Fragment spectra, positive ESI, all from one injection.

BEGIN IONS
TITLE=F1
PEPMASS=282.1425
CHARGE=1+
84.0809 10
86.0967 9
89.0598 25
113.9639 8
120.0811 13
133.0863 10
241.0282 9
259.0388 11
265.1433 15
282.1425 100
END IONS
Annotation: Ion C11H21N3NaO4+, likely [M+Na]+ of C11H21N3O4; structure open. This ion alone may not settle the call. RT = 114 s.
Annotated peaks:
84.0809 C5H10N+
86.0967 C5H12N+
89.0598 C4H9O2+
120.0811 C8H10N+
133.0863 C6H13O3+
282.1425 C11H21N3NaO4+ precursor

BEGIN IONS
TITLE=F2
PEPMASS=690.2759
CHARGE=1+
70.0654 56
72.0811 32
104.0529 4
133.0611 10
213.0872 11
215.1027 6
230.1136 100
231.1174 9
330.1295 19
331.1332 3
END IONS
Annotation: Ion formula C27H44N7O12S+; adduct and structure open. RT = 121 s.
Annotated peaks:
70.0654 C4H8N+
72.0811 C4H10N+
133.0611 C4H9N2O3+
213.0872 C9H13N2O4+
215.1027 C9H15N2O4+
230.1136 C9H16N3O4+
330.1295 C13H20N3O7+

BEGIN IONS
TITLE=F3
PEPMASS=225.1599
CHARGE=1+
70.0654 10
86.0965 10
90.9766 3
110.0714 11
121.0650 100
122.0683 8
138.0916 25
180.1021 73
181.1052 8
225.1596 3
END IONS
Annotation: Ion formula C12H21N2O2+; adduct and structure open. Likely class: Phenols. RT = 120 s.
Ranked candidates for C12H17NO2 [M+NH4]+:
C4 0 N-Acyl Tyramine, CCCC(=O)NCCc1ccc(O)cc1 26%
not listed 74%
Annotated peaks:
70.0654 C4H8N+
86.0965 C5H12N+
121.0650 C8H9O+
138.0916 C8H12NO+
180.1021 C10H14NO2+

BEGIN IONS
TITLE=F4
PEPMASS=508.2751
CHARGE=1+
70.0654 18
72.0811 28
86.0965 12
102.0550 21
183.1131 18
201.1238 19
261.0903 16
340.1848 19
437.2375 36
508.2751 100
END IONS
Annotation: Ion C22H39N5NaO7+, likely [M+Na]+ of C22H39N5O7; structure open. Likely class: Polypeptides. This ion alone may not settle the call. RT = 122 s.
Annotated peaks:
70.0654 C4H8N+
72.0811 C4H10N+
86.0965 C5H12N+
102.0550 C4H8NO2+
183.1131 C9H15N2O2+
201.1238 C9H17N2O3+
261.0903 C16H11N3O+•
340.1848 C14H27N3NaO5+
437.2375 C19H34N4NaO6+
508.2751 C22H39N5NaO7+ precursor

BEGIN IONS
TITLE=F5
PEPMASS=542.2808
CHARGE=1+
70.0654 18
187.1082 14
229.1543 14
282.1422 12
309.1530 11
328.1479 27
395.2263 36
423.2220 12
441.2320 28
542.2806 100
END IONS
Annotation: Ion C22H41N5NaO9+, likely [M+Na]+ of C22H41N5O9; structure open. Likely class: Carboxylic acids and derivatives. RT = 119 s.
Ranked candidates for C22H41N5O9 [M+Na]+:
Seryl-Threonyl-Valyl-Leucyl-Threonine, CC(C)CC(NC(=O)C(NC(=O)C(NC(=O)C(N)CO)C(C)O)C(C)C)C(=O)NC(C(=O)O)C(C)O 13%
CCC(C)C(NC(=O)C(NC(=O)C(NC(=O)C(N)CO)C(C)O)C(C)C)C(=O)NC(C(=O)O)C(C)O (in silico) 4%
not listed 83%
Annotated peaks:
70.0654 C4H8N+
187.1082 C8H15N2O3+
229.1543 C11H21N2O3+
282.1422 C11H21N3NaO4+
309.1530 C12H22N4NaO4+
328.1479 C12H23N3NaO6+
395.2263 C17H32N4NaO5+
423.2220 C18H32N4NaO6+
441.2320 C18H34N4NaO7+
542.2806 C22H41N5NaO9+ precursor

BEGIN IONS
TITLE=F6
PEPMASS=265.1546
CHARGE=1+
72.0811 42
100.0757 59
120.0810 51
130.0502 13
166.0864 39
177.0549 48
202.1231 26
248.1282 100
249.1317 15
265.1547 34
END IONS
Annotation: Ion formula C14H21N2O3+; adduct and structure open. RT = 123 s.
Annotated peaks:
72.0811 C4H10N+
100.0757 C5H10NO+
120.0810 C8H10N+
130.0502 C5H8NO3+
166.0864 C9H12NO2+
177.0549 C10H9O3+
202.1231 C13H16NO+
248.1282 C14H18NO3+
265.1547 C14H21N2O3+ precursor

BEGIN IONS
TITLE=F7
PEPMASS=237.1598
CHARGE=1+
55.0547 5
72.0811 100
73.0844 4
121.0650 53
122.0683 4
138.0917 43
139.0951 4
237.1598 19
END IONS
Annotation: Ion C13H21N2O2+, likely [M+H]+ of C13H20N2O2; structure open. Likely class: Carboxylic acids and derivatives. RT = 116 s.
Ranked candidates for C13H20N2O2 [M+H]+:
2-amino-N-[2-(4-hydroxyphenyl)ethyl]-3-methylbutanamide, CC(C)C(N)C(=O)NCCc1ccc(O)cc1 (in silico) 20%
not listed 80%
Annotated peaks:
55.0547 C4H7+
72.0811 C4H10N+
121.0650 C8H9O+
138.0917 C8H12NO+
237.1598 C13H21N2O2+ precursor

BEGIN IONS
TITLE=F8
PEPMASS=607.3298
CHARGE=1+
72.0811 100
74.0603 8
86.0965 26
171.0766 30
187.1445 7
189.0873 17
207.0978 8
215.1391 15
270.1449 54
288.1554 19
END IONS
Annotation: Ion C25H47N6O11+, likely [M+H]+ of C25H46N6O11; structure open. RT = 121 s.
Annotated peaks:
72.0811 C4H10N+
74.0603 C3H8NO+
86.0965 C5H12N+
171.0766 C7H11N2O3+
187.1445 C9H19N2O2+
189.0873 C7H13N2O4+
207.0978 C7H15N2O5+
215.1391 C10H19N2O3+
270.1449 C12H20N3O4+
288.1554 C12H22N3O5+

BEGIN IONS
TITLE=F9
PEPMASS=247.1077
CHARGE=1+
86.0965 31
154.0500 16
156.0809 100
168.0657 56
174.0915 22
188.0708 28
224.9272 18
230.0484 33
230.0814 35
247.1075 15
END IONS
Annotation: Ion C13H15N2O3+, likely [M+H]+ of C13H14N2O3; structure open. RT = 112 s.
Ranked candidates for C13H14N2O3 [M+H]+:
O=C(O)C1Cc2c([nH]c3ccccc23)C(CO)N1 20%
not listed 80%
Annotated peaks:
154.0500 C7H8NO3+
156.0809 C11H10N+
168.0657 C8H10NO3+
174.0915 C11H12NO+
188.0708 C11H10NO2+
230.0814 C13H12NO3+
247.1075 C13H15N2O3+ precursor

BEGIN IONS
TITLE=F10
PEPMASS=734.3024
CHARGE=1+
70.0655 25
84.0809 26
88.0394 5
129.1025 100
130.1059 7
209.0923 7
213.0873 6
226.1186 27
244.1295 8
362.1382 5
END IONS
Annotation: Ion formula C29H48N7O13S+; adduct and structure open. Likely class: Polypeptides. RT = 113 s.
Annotated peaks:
70.0655 C4H8N+
84.0809 C5H10N+
88.0394 C3H6NO2+
129.1025 C6H13N2O+
209.0923 C10H13N2O3+
213.0873 C9H13N2O4+
226.1186 C10H16N3O3+
244.1295 C10H18N3O4+

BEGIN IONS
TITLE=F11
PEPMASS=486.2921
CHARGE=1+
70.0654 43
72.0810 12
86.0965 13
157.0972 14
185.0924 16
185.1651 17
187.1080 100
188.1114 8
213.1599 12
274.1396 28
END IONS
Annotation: Ion C22H40N5O7+, likely [M+H]+ of C22H39N5O7; structure open. Likely class: Polypeptides. RT = 122 s.
Ranked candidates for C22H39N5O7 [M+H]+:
CC(C)CC(NC(=O)C(N)C(C)C)C(=O)NC(CO)C(=O)N1CCCC1C(=O)NC(C)C(=O)O 11%
CCC(C)C(NC(=O)C(N)C(C)C)C(=O)NC(CO)C(=O)N1CCCC1C(=O)NC(C)C(=O)O (in silico) 3%
not listed 86%
Annotated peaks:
70.0654 C4H8N+
72.0810 C4H10N+
86.0965 C5H12N+
157.0972 C7H13N2O2+
185.0924 C8H13N2O3+
185.1651 C10H21N2O+
187.1080 C8H15N2O3+
213.1599 C11H21N2O2+
274.1396 C11H20N3O5+

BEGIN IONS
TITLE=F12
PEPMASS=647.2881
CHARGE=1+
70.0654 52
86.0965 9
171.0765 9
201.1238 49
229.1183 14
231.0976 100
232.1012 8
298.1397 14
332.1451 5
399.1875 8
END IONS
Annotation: Ion C26H43N6O13+, likely [M+H]+ of C26H42N6O13; structure open. RT = 119 s.
Ranked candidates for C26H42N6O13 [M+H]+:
CC(C)CC(NC(=O)C(N)CC(=O)O)C(=O)NC(CO)C(=O)NC(C(=O)N1CCCC1C(=O)NC(CC(=O)O)C(=O)O)C(C)O (in silico) 12%
not listed 88%
Annotated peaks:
70.0654 C4H8N+
86.0965 C5H12N+
171.0765 C7H11N2O3+
201.1238 C9H17N2O3+
229.1183 C10H17N2O4+
231.0976 C9H15N2O5+
298.1397 C13H20N3O5+
332.1451 C13H22N3O7+

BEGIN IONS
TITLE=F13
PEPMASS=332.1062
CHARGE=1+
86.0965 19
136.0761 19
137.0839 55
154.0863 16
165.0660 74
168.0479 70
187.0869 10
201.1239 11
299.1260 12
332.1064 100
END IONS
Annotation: Ion C16H18N3O3S+, likely [M+H]+ of C16H17N3O3S; structure open. Likely class: Benzimidazoles. RT = 116 s.
Ranked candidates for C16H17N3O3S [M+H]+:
COc1ccc2nc(SCc3[nH]cc(C)c(=O)c3C)[nH]c2c1O (in silico) 11%
not listed 89%
Annotated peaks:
86.0965 C5H12N+
136.0761 C8H10NO+
137.0839 C8H11NO+•
154.0863 C8H12NO2+
165.0660 C8H9N2O2+
168.0479 C8H10NOS+
187.0869 C11H11N2O+
299.1260 C16H17N3O3+•
332.1064 C16H18N3O3S+ precursor

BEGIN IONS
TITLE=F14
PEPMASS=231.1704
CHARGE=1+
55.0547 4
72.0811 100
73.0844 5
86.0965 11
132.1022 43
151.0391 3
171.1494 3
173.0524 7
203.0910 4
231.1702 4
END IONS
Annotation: Ion C11H23N2O3+, likely [M+H]+ of C11H22N2O3; structure open. Likely class: Carboxylic acids and derivatives. RT = 124 s.
Ranked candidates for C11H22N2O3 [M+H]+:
Valylleucine, CC(C)CC(NC(=O)C(N)C(C)C)C(=O)O 8%
ValylIsoleucine, CCC(C)C(NC(=O)C(N)C(C)C)C(=O)O 5%
not listed 87%
Annotated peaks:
55.0547 C4H7+
72.0811 C4H10N+
86.0965 C5H12N+
132.1022 C6H14NO2+
231.1702 C11H23N2O3+ precursor

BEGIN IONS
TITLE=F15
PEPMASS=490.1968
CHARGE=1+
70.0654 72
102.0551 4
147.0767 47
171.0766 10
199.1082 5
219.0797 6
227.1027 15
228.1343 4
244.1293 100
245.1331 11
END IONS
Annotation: Ion formula C19H32N5O8S+; adduct and structure open. Likely class: Polypeptides. RT = 113 s.
Annotated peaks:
70.0654 C4H8N+
102.0551 C4H8NO2+
147.0767 C5H11N2O3+
171.0766 C7H11N2O3+
199.1082 C9H15N2O3+
219.0797 C8H15N2O3S+
227.1027 C10H15N2O4+
228.1343 C10H18N3O3+
244.1293 C10H18N3O4+

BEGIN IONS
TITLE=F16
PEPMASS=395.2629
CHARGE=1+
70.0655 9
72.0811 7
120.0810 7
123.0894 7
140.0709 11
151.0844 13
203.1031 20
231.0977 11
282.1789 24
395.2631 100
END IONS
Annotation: Ion C18H36N4NaO4+, likely [M+Na]+ of C18H36N4O4; structure open. Likely class: Polypeptides. This ion alone may not settle the call. RT = 119 s.
Annotated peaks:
70.0655 C4H8N+
72.0811 C4H10N+
120.0810 C8H10N+
123.0894 C5H12N2Na+
140.0709 C7H10NO2+
151.0844 C6H12N2NaO+
203.1031 C8H15N2O4+
282.1789 C12H25N3NaO3+
395.2631 C18H36N4NaO4+ precursor

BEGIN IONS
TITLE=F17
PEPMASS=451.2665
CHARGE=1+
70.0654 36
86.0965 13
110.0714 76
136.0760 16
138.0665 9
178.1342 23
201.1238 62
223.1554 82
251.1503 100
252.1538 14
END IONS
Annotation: Ion C21H35N6O5+, likely [M+H]+ of C21H34N6O5; structure open. RT = 122 s.
Annotated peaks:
70.0654 C4H8N+
86.0965 C5H12N+
110.0714 C5H8N3+
136.0760 C8H10NO+
138.0665 C6H8N3O+
178.1342 C10H16N3+
201.1238 C9H17N2O3+
223.1554 C11H19N4O+
251.1503 C12H19N4O2+

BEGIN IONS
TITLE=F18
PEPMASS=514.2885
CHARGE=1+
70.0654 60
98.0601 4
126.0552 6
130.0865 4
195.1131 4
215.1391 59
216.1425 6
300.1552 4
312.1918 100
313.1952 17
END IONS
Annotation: Ion C23H40N5O8+, likely [M+H]+ of C23H39N5O8; structure open. RT = 118 s.
Ranked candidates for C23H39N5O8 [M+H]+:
CC(C)C(NC(=O)C1CCCN1C(=O)C1CCCN1C(=O)C(NC(=O)C(N)C(C)O)C(C)O)C(=O)O (in silico) 22%
not listed 78%
Annotated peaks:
70.0654 C4H8N+
126.0552 C6H8NO2+
130.0865 C6H12NO2+
215.1391 C10H19N2O3+
312.1918 C15H26N3O4+

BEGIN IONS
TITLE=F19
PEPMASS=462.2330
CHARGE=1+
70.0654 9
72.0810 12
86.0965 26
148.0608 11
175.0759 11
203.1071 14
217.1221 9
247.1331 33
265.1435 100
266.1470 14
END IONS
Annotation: Ion formula C21H36NO10+; adduct and structure open. Likely class: Prenol lipids. RT = 116 s.
Annotated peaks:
175.0759 C11H11O2+
203.1071 C13H15O2+
217.1221 C14H17O2+
247.1331 C15H19O3+
265.1435 C15H21O4+

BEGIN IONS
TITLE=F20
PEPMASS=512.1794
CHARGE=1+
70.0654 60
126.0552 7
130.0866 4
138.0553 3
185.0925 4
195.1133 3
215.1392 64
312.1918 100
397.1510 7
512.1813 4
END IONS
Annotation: Ion C19H31N5NaO8S+, likely [M+Na]+ of C19H31N5O8S; structure open. Likely class: Polypeptides. This ion alone may not settle the call. RT = 117 s.
Annotated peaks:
70.0654 C4H8N+
126.0552 C6H8NO2+
185.0925 C8H13N2O3+
215.1392 C10H19N2O3+
312.1918 C15H26N3O4+
397.1510 C15H26N4NaO5S+
512.1813 C19H31N5NaO8S+ precursor

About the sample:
Source: Homo sapiens
Mass spectrometer: Q Exactive
Study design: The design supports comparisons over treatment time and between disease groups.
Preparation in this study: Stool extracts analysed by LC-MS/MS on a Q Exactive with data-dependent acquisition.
Sample metadata: clinical group: Crohn's disease; material: feces; time: week 2
Dataset: Untargeted Metabolomics Samples UCSD
MassIVE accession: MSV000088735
